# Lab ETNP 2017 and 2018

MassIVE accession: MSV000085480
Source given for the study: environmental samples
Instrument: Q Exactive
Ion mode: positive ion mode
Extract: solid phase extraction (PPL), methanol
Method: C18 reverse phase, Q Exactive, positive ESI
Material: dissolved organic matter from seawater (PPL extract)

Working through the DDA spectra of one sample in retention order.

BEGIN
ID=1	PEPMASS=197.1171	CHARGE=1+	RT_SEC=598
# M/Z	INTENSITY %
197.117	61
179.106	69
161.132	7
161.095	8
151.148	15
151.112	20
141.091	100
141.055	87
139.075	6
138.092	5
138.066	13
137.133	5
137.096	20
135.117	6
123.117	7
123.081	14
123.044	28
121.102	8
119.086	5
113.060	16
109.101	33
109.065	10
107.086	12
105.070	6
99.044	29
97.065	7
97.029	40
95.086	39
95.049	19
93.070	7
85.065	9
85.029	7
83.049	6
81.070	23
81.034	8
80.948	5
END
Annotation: Composition C11H17O3+; not identified further. Estimated probability 1.00.

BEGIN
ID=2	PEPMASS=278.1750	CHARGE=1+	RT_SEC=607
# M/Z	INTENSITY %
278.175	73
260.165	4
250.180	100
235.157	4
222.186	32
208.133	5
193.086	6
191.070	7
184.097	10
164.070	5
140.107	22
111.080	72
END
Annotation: Likely formula C16H23NO3 ([M+H]+, ion C16H24NO3+). Estimated probability 0.75.

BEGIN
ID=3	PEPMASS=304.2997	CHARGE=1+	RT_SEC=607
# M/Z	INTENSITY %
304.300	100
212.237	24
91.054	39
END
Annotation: Composition C21H38N+; not identified further. Class: Benzene and substituted derivatives. Estimated probability 1.00.

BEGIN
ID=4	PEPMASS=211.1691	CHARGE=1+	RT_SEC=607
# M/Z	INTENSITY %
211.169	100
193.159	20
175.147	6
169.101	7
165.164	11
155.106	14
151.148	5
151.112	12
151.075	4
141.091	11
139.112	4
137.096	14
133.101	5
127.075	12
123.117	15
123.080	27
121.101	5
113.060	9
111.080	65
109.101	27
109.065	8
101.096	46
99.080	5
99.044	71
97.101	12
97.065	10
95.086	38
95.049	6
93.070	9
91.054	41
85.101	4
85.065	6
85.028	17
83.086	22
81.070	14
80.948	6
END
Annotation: Likely formula C13H22O2 ([M+H]+, ion C13H23O2+). Estimated probability 0.89.

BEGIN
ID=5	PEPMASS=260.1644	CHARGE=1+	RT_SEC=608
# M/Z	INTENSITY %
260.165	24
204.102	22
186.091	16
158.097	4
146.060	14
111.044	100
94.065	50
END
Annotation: Likely formula C16H21NO2 ([M+H]+, ion C16H22NO2+). Class: Benzene and substituted derivatives. Estimated probability 0.88.

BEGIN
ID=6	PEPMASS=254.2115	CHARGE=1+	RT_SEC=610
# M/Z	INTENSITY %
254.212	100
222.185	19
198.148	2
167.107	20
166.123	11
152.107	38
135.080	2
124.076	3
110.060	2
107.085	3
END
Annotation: Composition C15H28NO2+; not identified further. Estimated probability 1.00.

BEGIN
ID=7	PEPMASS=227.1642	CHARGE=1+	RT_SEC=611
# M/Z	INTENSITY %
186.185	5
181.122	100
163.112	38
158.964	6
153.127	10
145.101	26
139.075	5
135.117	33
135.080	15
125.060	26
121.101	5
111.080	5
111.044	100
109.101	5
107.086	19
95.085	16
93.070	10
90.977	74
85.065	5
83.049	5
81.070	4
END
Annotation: Likely formula C13H22O3 ([M+H]+, ion C13H23O3+). Estimated probability 0.94.

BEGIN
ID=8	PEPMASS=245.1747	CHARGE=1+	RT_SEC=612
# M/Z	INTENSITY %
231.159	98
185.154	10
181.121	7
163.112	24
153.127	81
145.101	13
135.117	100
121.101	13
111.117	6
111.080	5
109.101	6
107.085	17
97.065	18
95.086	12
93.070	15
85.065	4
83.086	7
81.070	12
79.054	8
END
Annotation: Likely formula C13H24O4 ([M+H]+, ion C13H25O4+). Class: Fatty Acyls. Estimated probability 1.00.
Candidates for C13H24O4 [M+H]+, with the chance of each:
- Dimethyl undecanedioate, COC(=O)CCCCCCCCCC(=O)OC: 14%
- 12-methoxy-12-oxododecanoic acid, COC(=O)CCCCCCCCCCC(=O)O: 4%
- none of these: 82%

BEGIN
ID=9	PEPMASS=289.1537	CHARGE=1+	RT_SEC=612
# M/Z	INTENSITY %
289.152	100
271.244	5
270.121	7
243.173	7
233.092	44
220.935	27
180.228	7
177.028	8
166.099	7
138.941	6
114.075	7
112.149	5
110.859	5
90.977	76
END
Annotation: Unknown.

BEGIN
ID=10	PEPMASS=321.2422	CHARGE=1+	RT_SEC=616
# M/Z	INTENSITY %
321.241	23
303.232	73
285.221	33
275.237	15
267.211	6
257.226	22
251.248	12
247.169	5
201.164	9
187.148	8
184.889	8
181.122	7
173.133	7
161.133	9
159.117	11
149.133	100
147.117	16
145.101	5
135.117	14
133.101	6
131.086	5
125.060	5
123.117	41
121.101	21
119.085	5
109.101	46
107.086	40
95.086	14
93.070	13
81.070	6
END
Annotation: Composition C20H33O3+; not identified further. Class: Prenol lipids. Estimated probability 1.00.

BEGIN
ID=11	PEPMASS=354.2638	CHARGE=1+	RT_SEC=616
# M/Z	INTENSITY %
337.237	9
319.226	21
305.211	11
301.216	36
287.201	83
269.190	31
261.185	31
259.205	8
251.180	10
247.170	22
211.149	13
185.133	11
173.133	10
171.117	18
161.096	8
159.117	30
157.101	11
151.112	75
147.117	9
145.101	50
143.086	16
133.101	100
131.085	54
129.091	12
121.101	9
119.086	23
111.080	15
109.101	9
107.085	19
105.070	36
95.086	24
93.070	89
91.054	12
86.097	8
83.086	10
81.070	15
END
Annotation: Composition C20H36NO4+; not identified further. Estimated probability 0.99.

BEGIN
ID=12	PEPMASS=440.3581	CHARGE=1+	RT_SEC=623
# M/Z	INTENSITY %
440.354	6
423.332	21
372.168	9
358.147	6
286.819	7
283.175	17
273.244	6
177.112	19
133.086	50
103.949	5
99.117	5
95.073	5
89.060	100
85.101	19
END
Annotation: Likely formula C22H46O7 ([M+NH4]+, ion C22H50NO7+). Class: Organooxygen compounds. Estimated probability 0.97.
Candidates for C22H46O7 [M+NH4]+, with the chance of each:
- CCCCCCCCCCOCCOCCOCCOCCOCCOCCO: 45%
- CC(C)CCCCCCCOCCOCCOCCOCCOCCOCCO: 6%
- none of these: 49%

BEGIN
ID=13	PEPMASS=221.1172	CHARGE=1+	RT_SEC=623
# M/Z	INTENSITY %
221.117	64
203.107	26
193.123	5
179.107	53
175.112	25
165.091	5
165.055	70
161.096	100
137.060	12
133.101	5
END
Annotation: Composition C13H17O3+; not identified further. Estimated probability 1.00.

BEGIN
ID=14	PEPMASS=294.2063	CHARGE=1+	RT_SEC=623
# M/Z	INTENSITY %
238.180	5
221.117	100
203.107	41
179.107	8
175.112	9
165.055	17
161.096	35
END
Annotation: Composition C17H28NO3+; not identified further. Estimated probability 1.00.

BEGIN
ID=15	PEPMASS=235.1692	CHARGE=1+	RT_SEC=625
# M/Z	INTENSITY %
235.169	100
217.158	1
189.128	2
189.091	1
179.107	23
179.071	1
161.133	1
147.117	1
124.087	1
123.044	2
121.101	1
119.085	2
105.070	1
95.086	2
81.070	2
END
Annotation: Composition C15H23O2+; not identified further. Estimated probability 1.00.

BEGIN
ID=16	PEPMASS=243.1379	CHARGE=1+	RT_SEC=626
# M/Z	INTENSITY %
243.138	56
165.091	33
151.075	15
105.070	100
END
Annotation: Composition C16H19O2+; not identified further. Class: Stilbenes. Estimated probability 1.00.

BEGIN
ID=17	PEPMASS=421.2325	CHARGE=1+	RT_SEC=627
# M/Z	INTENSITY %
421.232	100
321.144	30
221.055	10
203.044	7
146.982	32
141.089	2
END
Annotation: Likely formula C18H39O7P ([M+Na]+, ion C18H39NaO7P+). Class: Organic phosphoric acids and derivatives. Estimated probability 1.00.
Candidates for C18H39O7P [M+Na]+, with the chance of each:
- Tri(butoxyethyl)phosphate, CCCCOCCOP(=O)(OCCOCCCC)OCCOCCCC: 17%
- none of these: 83%

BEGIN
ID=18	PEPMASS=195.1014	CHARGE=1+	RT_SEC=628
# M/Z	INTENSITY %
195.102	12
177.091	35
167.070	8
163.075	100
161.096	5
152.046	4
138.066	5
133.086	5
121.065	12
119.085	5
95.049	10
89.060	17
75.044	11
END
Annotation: Composition C11H15O3+; not identified further. Estimated probability 1.00.
